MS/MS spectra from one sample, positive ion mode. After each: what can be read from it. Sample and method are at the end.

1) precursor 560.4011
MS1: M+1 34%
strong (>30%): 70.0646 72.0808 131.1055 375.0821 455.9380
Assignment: Not annotated. Observed at 75 s. Collision energy 50.

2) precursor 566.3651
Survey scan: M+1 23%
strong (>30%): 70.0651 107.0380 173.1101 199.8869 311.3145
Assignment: Not annotated. Observed at 76 s. Collision energy 50.

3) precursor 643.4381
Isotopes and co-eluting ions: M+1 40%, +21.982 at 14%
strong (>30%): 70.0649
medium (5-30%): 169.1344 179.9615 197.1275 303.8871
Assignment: Not annotated. Observed at 77 s. Collision energy 50.

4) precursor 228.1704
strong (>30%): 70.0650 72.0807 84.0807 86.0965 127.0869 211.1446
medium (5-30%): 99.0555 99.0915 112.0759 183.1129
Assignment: Ion formula C11H22N3O2+; adduct and structure open. Observed at 79 s. Collision energy 50.
Assigned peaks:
70.0650: C4H8N+ (loss of C7H14N2O2)
72.0807: C4H10N+ (loss of C7H12N2O2)
84.0807: C5H10N+ (loss of C6H12N2O2)
86.0965: C5H12N+ (loss of C6H10N2O2)
99.0555: C4H7N2O+ (loss of C7H15NO)
99.0915: C5H11N2+ (loss of C6H11NO2)
112.0759: C6H10NO+ (loss of C5H12N2O)
127.0869: C6H11N2O+ (loss of C5H11NO)
183.1129: C9H15N2O2+ (loss of C2H7N)
211.1446: C11H19N2O2+ (loss of NH3)
Chance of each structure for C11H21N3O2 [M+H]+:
CC(C)CC1NC(=O)C(CCCN)NC1=O (in silico), p=0.07
3-(4-aminobutyl)-6-propan-2-ylpiperazine-2,5-dione, CC(C)C1NC(=O)C(CCCCN)NC1=O (in silico), p=0.04
something else, p=0.89

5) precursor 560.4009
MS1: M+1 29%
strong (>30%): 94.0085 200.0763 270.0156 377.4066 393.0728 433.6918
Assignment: Not annotated. Observed at 80 s. Collision energy 50.

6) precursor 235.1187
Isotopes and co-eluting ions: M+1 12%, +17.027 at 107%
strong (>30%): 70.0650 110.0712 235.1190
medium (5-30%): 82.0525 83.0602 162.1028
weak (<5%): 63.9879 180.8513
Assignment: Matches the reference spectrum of Cyclo(his-pro). Formula C11H14N4O2, ion [M+H]+, structure C1(Cc2cnc[nH]2)NC(=O)C2CCCN2C1=O. Compound class: Organic acids and derivatives > Carboxylic acids and derivatives. Observed at 81 s. Collision energy 50.
Assigned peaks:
70.0650: C4H8N+ (loss of C7H7N3O2)
83.0602: C4H7N2+ (loss of C7H8N2O2)
110.0712: C5H8N3+ (loss of C6H7NO2)
162.1028: C9H12N3+ (loss of C2H3NO2)
235.1190: C11H15N4O2+ precursor

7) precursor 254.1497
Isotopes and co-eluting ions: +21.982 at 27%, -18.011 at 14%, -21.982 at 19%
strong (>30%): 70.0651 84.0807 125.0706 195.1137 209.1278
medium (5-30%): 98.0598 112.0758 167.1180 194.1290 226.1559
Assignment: Ion formula C12H20N3O3+; adduct and structure open. Likely class: Carboxylic acids and derivatives. Observed at 81 s. Collision energy 50.
Assigned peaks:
70.0651: C4H8N+ (loss of C8H12N2O3)
84.0807: C5H10N+ (loss of C7H10N2O3)
98.0598: C5H8NO+ (loss of C7H12N2O2)
112.0758: C6H10NO+ (loss of C6H10N2O2)
125.0706: C6H9N2O+ (loss of C6H11NO2)
167.1180: C9H15N2O+ (loss of C3H5NO2)
194.1290: C10H16N3O+ (loss of C2H4O2)
209.1278: C11H17N2O2+ (loss of CH3NO)
226.1559: C11H20N3O2+ (loss of CO)

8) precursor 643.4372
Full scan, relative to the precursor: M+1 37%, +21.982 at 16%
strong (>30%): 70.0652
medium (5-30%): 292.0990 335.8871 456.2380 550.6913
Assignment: Not annotated. Observed at 83 s. Collision energy 50.

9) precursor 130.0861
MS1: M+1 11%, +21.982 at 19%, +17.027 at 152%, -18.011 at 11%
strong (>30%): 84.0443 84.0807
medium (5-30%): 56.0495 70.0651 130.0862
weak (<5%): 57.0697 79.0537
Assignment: Ion formula C6H12NO2+; adduct and structure open. Likely class: Carboxylic acids and derivatives. Observed at 84 s. Collision energy 50.
Assigned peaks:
56.0495: C3H6N+ (loss of C3H6O2)
70.0651: C4H8N+ (loss of C2H4O2)
84.0443: C4H6NO+ (loss of C2H6O)
84.0807: C5H10N+ (loss of CH2O2)
130.0862: C6H12NO2+ precursor

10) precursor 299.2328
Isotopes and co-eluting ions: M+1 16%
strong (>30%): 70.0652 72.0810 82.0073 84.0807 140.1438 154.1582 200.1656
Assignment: Ion formula C16H31N2O3+; adduct and structure open. Likely class: Carboxylic acids and derivatives. Observed at 86 s. Collision energy 50.
Assigned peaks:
70.0652: C4H8N+
72.0810: C4H10N+
84.0807: C5H10N+
140.1438: C9H18N+ (loss of C7H13NO3)
154.1582: C10H20N+ (loss of C6H11NO3)

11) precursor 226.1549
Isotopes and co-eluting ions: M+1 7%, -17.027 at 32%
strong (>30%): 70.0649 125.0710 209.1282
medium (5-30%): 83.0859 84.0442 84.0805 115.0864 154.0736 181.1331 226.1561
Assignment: Ion C11H20N3O2+, likely [M+H]+ of C11H19N3O2; structure open. Likely class: Carboxylic acids and derivatives. Observed at 87 s. Collision energy 50.
Assigned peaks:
70.0649: C4H8N+ (loss of C7H12N2O2)
83.0859: C6H11+ (loss of C5H9N3O2)
84.0442: C4H6NO+ (loss of C7H14N2O)
84.0805: C5H10N+ (loss of C6H10N2O2)
115.0864: C5H11N2O+ (loss of C6H9NO)
125.0710: C6H9N2O+ (loss of C5H11NO)
154.0736: C7H10N2O2+•
181.1331: C10H17N2O+ (loss of CH3NO)
209.1282: C11H17N2O2+ (loss of NH3)
226.1561: C11H20N3O2+ precursor
Chance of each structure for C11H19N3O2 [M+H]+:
NCCCCC1NC(=O)C2CCCN2C1=O, p=0.30
something else, p=0.70

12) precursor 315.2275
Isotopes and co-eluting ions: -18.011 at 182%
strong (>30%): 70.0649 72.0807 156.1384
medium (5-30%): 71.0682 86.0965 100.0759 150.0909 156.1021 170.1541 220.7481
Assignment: Ion C16H31N2O4+, likely [M+H]+ of C16H30N2O4; structure open. Likely class: Carboxylic acids and derivatives. Observed at 88 s. Collision energy 50.
Assigned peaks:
70.0649: C4H8N+
72.0807: C4H10N+
86.0965: C5H12N+
100.0759: C5H10NO+
150.0909: C9H12NO+ (loss of C7H19NO3)
156.1021: C8H14NO2+ (loss of C8H17NO2)
156.1384: C9H18NO+ (loss of C7H13NO3)
170.1541: C10H20NO+ (loss of C6H11NO3)

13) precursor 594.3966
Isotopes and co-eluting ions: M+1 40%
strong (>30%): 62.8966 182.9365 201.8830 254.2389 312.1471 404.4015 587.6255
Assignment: No confident match or formula. Observed at 88 s. Collision energy 50.

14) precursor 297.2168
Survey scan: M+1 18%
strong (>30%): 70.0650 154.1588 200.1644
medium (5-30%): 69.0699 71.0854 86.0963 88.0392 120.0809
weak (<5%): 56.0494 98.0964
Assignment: Ion formula C16H29N2O3+; adduct and structure open. Likely class: Carboxylic acids and derivatives. Observed at 88 s. Collision energy 50.
Assigned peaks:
69.0699: C5H9+
70.0650: C4H8N+
71.0854: C5H11+
86.0963: C5H12N+
88.0392: C3H6NO2+
98.0964: C6H12N+ (loss of C10H17NO3)
120.0809: C8H10N+ (loss of C8H19NO3)
154.1588: C10H20N+ (loss of C6H9NO3)
200.1644: C11H22NO2+ (loss of C5H7NO)

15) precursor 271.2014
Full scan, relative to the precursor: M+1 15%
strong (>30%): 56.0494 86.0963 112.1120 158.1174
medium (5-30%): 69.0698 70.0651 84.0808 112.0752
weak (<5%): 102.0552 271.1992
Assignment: Ion C14H27N2O3+, likely [M+H]+ of C14H26N2O3; structure open. Likely class: Carboxylic acids and derivatives. Observed at 89 s. Collision energy 50.
Assigned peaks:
56.0494: C3H6N+
69.0698: C5H9+
70.0651: C4H8N+
84.0808: C5H10N+ (loss of C9H17NO3)
86.0963: C5H12N+ (loss of C9H15NO3)
102.0552: C4H8NO2+ (loss of C10H19NO)
112.0752: C6H10NO+ (loss of C8H17NO2)
112.1120: C7H14N+ (loss of C7H13NO3)
158.1174: C8H16NO2+ (loss of C6H11NO)
271.1992: C14H27N2O3+ precursor

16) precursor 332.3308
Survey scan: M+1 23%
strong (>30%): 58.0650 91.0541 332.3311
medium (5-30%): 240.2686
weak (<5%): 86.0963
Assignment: Ion formula C23H42N+; adduct and structure open. Likely class: Benzene and substituted derivatives. Observed at 90 s. Collision energy 50.
Assigned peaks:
58.0650: C3H8N+
91.0541: C7H7+
240.2686: C16H34N+ (loss of C7H8)
332.3311: C23H42N+ precursor

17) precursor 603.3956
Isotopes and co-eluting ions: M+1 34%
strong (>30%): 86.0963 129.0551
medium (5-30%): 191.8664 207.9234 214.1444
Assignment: Not annotated. Observed at 90 s. Collision energy 50.

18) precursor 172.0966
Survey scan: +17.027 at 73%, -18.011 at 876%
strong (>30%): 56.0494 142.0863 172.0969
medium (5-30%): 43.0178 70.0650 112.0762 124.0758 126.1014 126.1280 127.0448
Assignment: Ion formula C8H14NO3+; adduct and structure open. Observed at 90 s. Collision energy 50.
Assigned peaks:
43.0178: C2H3O+ (loss of C6H11NO2)
56.0494: C3H6N+ (loss of C5H8O3)
70.0650: C4H8N+ (loss of C4H6O3)
112.0762: C6H10NO+ (loss of C2H4O2)
124.0758: C7H10NO+ (loss of CH4O2)
142.0863: C7H12NO2+ (loss of CH2O)
172.0969: C8H14NO3+ precursor

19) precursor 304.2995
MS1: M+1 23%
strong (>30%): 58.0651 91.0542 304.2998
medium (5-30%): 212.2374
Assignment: [M]+ of C21H38N: Benzododecinium, CCCCCCCCCCCC[N+](C)(C)Cc1ccccc1, or an isomer much like it. Likely class: Benzene and substituted derivatives. Observed at 91 s. Collision energy 50.
Assigned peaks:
58.0651: C3H8N+
91.0542: C7H7+
212.2374: C14H30N+ (loss of C7H8)
304.2998: C21H38N+ precursor
Chance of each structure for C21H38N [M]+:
Benzododecinium, CCCCCCCCCCCC[N+](C)(C)Cc1ccccc1, p=0.97
something else, p=0.03

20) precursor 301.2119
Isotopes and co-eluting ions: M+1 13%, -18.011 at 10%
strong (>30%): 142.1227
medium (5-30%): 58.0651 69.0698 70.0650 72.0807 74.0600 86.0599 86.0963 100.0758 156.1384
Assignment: Ion C15H29N2O4+, likely [M+H]+ of C15H28N2O4; structure open. Likely class: Carboxylic acids and derivatives. Observed at 91 s. Collision energy 50.
Assigned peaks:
58.0651: C3H8N+
69.0698: C5H9+
70.0650: C4H8N+
72.0807: C4H10N+
74.0600: C3H8NO+
86.0599: C4H8NO+
86.0963: C5H12N+
100.0758: C5H10NO+
142.1227: C8H16NO+ (loss of C7H13NO3)
156.1384: C9H18NO+ (loss of C6H11NO3)

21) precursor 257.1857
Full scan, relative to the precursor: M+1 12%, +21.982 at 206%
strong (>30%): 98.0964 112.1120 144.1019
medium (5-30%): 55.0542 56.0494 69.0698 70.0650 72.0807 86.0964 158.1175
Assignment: Ion C13H25N2O3+, likely [M+H]+ of C13H24N2O3; structure open. Likely class: Carboxylic acids and derivatives. Observed at 91 s. Collision energy 50.
Assigned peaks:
55.0542: C4H7+
56.0494: C3H6N+
69.0698: C5H9+ (loss of C8H16N2O3)
70.0650: C4H8N+ (loss of C9H17NO3)
72.0807: C4H10N+ (loss of C9H15NO3)
86.0964: C5H12N+ (loss of C8H13NO3)
98.0964: C6H12N+ (loss of C7H13NO3)
112.1120: C7H14N+ (loss of C6H11NO3)
144.1019: C7H14NO2+ (loss of C6H11NO)
158.1175: C8H16NO2+ (loss of C5H9NO)

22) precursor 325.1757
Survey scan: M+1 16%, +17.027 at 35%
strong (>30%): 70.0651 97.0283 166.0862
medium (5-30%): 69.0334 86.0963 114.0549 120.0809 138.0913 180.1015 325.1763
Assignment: Ion C16H25N2O5+, likely [M+H]+ of C16H24N2O5; structure open. Observed at 92 s. Collision energy 50.
Assigned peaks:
69.0334: C4H5O+
70.0651: C4H8N+
86.0963: C5H12N+
97.0283: C5H5O2+
114.0549: C5H8NO2+
120.0809: C8H10N+
138.0913: C8H12NO+ (loss of C8H13NO4)
166.0862: C9H12NO2+ (loss of C7H13NO3)
180.1015: C10H14NO2+ (loss of C6H11NO3)
325.1763: C16H25N2O5+ precursor

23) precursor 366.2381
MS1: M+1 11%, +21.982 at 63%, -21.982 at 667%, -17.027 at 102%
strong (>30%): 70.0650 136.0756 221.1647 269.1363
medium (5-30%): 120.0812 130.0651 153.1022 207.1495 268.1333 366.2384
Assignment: Ion formula C19H32N3O4+; adduct and structure open. This ion alone may not settle the call. Observed at 92 s. Collision energy 50.
Assigned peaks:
70.0650: C4H8N+
120.0812: C8H10N+
130.0651: C9H8N+
136.0756: C8H10NO+
153.1022: C8H13N2O+
207.1495: C12H19N2O+ (loss of C7H13NO3)
221.1647: C13H21N2O+ (loss of C6H11NO3)
269.1363: C12H19N3O4+•
366.2384: C19H32N3O4+ precursor

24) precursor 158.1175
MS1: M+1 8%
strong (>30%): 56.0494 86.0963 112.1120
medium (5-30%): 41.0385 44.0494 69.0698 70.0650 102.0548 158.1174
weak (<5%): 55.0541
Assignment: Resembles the [M+H]+ spectrum of 2-methyl-2-(piperidin-1-yl)propanoic acid (CC(C)(C(=O)O)N1CCCCC1, m/z 172.1332); the precursor differs by -CH2. Formula C8H15NO2, [M+H]+. Likely change: one CH2 fewer (demethylated form or lower homolog). The formula is firmer than the structure. Possibly an in-source product of scan 21. Observed at 93 s. Collision energy 50.
Assigned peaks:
41.0385: C3H5+ (loss of C5H11NO2)
44.0494: C2H6N+ (loss of C6H10O2)
55.0541: C4H7+ (loss of C4H9NO2)
56.0494: C3H6N+ (loss of C5H10O2)
69.0698: C5H9+ (loss of C3H7NO2)
70.0650: C4H8N+ (loss of C4H8O2)
86.0963: C5H12N+ (loss of C3H4O2)
112.1120: C7H14N+ (loss of CH2O2)
158.1174: C8H16NO2+ precursor

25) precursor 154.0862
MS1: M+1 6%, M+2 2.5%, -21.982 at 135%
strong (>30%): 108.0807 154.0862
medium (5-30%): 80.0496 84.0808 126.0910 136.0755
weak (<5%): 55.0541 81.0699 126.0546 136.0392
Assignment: Ion formula C8H12NO2+; adduct and structure open. Observed at 93 s. Collision energy 50.
Assigned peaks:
55.0541: C4H7+ (loss of C4H5NO2)
80.0496: C5H6N+ (loss of C3H6O2)
81.0699: C6H9+ (loss of C2H3NO2)
84.0808: C5H10N+ (loss of C3H2O2)
108.0807: C7H10N+ (loss of CH2O2)
126.0546: C6H8NO2+ (loss of C2H4)
126.0910: C7H12NO+ (loss of CO)
136.0755: C8H10NO+ (loss of H2O)
154.0862: C8H12NO2+ precursor
Chance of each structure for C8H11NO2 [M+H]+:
3-pyrrolidin-1-yl-2H-furan-5-one, O=C1C=C(N2CCCC2)CO1, p=0.12
something else, p=0.88

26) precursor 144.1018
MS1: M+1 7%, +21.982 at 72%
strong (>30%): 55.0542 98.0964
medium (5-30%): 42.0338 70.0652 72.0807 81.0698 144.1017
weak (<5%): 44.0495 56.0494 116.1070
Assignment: Ion formula C7H14NO2+; adduct and structure open. Observed at 93 s. Collision energy 50.
Assigned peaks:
42.0338: C2H4N+ (loss of C5H10O2)
55.0542: C4H7+ (loss of C3H7NO2)
70.0652: C4H8N+ (loss of C3H6O2)
72.0807: C4H10N+ (loss of C3H4O2)
81.0698: C6H9+ (loss of CH5NO2)
98.0964: C6H12N+ (loss of CH2O2)
144.1017: C7H14NO2+ precursor

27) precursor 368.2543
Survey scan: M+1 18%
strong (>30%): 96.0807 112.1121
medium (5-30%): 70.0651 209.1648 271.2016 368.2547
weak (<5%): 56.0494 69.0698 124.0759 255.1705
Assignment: Ion C19H34N3O4+, likely [M+H]+ of C19H33N3O4; structure open. Likely class: Carboxylic acids and derivatives. Observed at 93 s. Collision energy 50.
Assigned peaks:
70.0651: C4H8N+
96.0807: C6H10N+
112.1121: C7H14N+
209.1648: C12H21N2O+ (loss of C7H13NO3)
271.2016: C14H27N2O3+ (loss of C5H7NO)
368.2547: C19H34N3O4+ precursor

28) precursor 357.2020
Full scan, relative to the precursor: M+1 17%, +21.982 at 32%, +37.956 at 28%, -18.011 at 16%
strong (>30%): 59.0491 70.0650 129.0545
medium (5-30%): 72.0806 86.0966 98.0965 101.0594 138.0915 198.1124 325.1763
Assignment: Ion C17H29N2O6+, likely [M+H]+ of C17H28N2O6; structure open. Likely class: Carboxylic acids and derivatives. Observed at 93 s. Collision energy 50.
Assigned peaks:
59.0491: C3H7O+
70.0650: C4H8N+
72.0806: C4H10N+
86.0966: C5H12N+
98.0965: C6H12N+
101.0594: C5H9O2+
129.0545: C6H9O3+
138.0915: C8H12NO+
198.1124: C10H16NO3+ (loss of C7H13NO3)
325.1763: C16H25N2O5+ (loss of CH4O)

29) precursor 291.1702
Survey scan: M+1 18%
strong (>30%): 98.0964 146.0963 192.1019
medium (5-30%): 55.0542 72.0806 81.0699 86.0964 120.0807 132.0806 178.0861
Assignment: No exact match. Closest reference: Valylphenylalanine, CC(C)C(N)C(O)=NC(Cc1ccccc1)C(=O)O ([M+H]+ 265.1547), shifted by +26.0157 (+C2H2). So [M+H]+ of C16H22N2O3. The scaffold is a hypothesis. Observed at 94 s. Collision energy 50.
Assigned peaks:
55.0542: C4H7+
72.0806: C4H10N+
81.0699: C6H9+
98.0964: C6H12N+ (loss of C10H11NO3)
120.0807: C8H10N+ (loss of C8H13NO3)
146.0963: C10H12N+ (loss of C6H11NO3)
192.1019: C11H14NO2+ (loss of C5H9NO)

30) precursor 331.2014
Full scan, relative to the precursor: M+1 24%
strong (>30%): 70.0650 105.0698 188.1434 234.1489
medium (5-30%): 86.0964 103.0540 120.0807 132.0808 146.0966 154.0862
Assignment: Ion formula C19H27N2O3+; adduct and structure open. Likely class: Carboxylic acids and derivatives. Observed at 94 s. Collision energy 50.
Assigned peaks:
70.0650: C4H8N+
86.0964: C5H12N+
103.0540: C8H7+
105.0698: C8H9+
120.0807: C8H10N+
132.0808: C9H10N+ (loss of C10H17NO3)
146.0966: C10H12N+ (loss of C9H15NO3)
154.0862: C8H12NO2+ (loss of C11H15NO)
188.1434: C13H18N+ (loss of C6H9NO3)
234.1489: C14H20NO2+ (loss of C5H7NO)

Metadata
Species: Escherichia coli
Instrument: Thermo Orbitrap Exploris 240
This injection: dose: 4x MIC; time: 2 h; strain: clinical isolate; material: culture supernatant
Study: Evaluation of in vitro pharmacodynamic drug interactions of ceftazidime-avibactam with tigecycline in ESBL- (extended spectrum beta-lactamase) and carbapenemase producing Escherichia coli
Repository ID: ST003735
